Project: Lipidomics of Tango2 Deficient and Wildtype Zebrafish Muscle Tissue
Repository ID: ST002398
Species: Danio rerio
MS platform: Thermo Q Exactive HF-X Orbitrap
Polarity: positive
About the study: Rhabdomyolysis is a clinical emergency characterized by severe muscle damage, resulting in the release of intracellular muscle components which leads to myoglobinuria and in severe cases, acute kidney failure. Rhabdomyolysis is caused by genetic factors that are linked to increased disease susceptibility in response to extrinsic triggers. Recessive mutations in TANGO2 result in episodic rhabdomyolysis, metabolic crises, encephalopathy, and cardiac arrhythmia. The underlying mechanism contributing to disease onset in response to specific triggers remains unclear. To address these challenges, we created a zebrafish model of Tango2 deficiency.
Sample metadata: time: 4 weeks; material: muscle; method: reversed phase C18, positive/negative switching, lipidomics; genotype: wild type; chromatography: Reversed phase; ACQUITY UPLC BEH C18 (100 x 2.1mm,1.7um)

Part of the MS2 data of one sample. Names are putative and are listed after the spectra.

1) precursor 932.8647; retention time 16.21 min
635.5986 | 1000 C41H79O4+; 95.0861 | 949 C7H11+; 659.5970 | 879; 575.5055 | 704 C37H67O4+; 81.0705 | 676 C6H9+; 633.5856 | 675 C41H77O4+; 109.1016 | 586 C8H13+; 83.0861 | 529 C6H11+; 71.0863 | 493 C5H11+; 85.1019 | 474 C6H13+; 67.0549 | 444 C5H7+; 97.1017 | 398 C7H13+; 69.0707 | 394 C5H9+; 123.1176 | 258 C9H15+; 135.1172 | 253 C10H15+; 577.5167 | 251; 661.6146 | 234 C43H81O4+; 631.5670 | 227 C41H75O4+
2) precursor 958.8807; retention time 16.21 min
663.6290 | 1000 C43H83O4+; 95.0860 | 820 C7H11+; 601.5206 | 765 C39H69O4+; 81.0706 | 690 C6H9+; 657.5828 | 597 C43H77O4+; 71.0862 | 534 C5H11+; 685.6114 | 472; 109.1015 | 464 C8H13+; 659.5968 | 448; 661.6136 | 438 C43H81O4+; 67.0551 | 416 C5H7+; 85.1019 | 401 C6H13+; 573.4893 | 397 C37H65O4+; 261.2221 | 359 C18H29O+; 83.0860 | 346 C6H11+; 121.1013 | 318 C9H13+; 97.1018 | 309 C7H13+; 69.0707 | 279 C5H9+
3) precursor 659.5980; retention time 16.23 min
659.5977 | 1000 precursor; 95.0861 | 728 C7H11+; 81.0705 | 583 C6H9+; 83.0861 | 472 C6H11+; 69.0706 | 417 C5H9+; 67.0549 | 397 C5H7+; 57.0706 | 382 C4H9+; 109.1016 | 378 C8H13+; 97.1017 | 353 C7H13+; 71.0862 | 301 C5H11+; 121.1014 | 209 C9H13+; 135.1170 | 201 C10H15+; 123.1171 | 194 C9H15+; 85.1019 | 191 C6H13+; 55.0550 | 173 C4H7+; 93.0703 | 161 C7H9+; 111.1171 | 159 C8H15+; 107.0861 | 130 C8H11+
4) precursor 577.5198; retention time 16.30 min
577.5198 | 1000 precursor; 95.0861 | 654 C7H11+; 57.0706 | 559 C4H9+; 81.0705 | 485 C6H9+; 83.0862 | 464 C6H11+; 71.0862 | 439 C5H11+; 109.1017 | 415 C8H13+; 69.0706 | 341 C5H9+; 97.1018 | 318 C7H13+; 85.1019 | 291 C6H13+; 67.0549 | 260 C5H7+; 121.1015 | 187 C9H13+; 135.1169 | 173 C10H15+; 55.0550 | 161 C4H7+; 123.1171 | 159 C9H15+; 111.1175 | 127 C8H15+; 239.2378 | 116 C16H31O+; 265.2547 | 112 C18H33O+
5) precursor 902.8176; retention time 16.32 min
603.5358 | 1000 C39H71O4+; 95.0861 | 370 C7H11+; 81.0705 | 263 C6H9+; 109.1016 | 209 C8H13+; 83.0860 | 199 C6H11+; 67.0547 | 191 C5H7+; 601.5204 | 191 C39H69O4+; 605.5502 | 176; 97.1018 | 175 C7H13+; 69.0705 | 150 C5H9+; 135.1171 | 135 C10H15+; 121.1013 | 126 C9H13+; 265.2534 | 116 C18H33O+; 123.1174 | 107 C9H15+; 71.0863 | 90 C5H11+; 111.1178 | 77 C8H15+; 149.1328 | 76 C11H17+; 85.1020 | 76 C6H13+

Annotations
1 (932.8647): triacylglycerol; TG 56:2; C59H110O6; [M+NH4]+.
2 (958.8807): Lipid: TG 58:3 (C61H112O6, [M+NH4]+). Only the total of carbons and double bonds is known.
3 (659.5980): The ion is C43H79O4+. Confidence 0.95.
4 (577.5198): The ion is C37H69O4+.
5 (902.8176): triacylglycerol; TG 54:3; C57H104O6; [M+NH4]+.
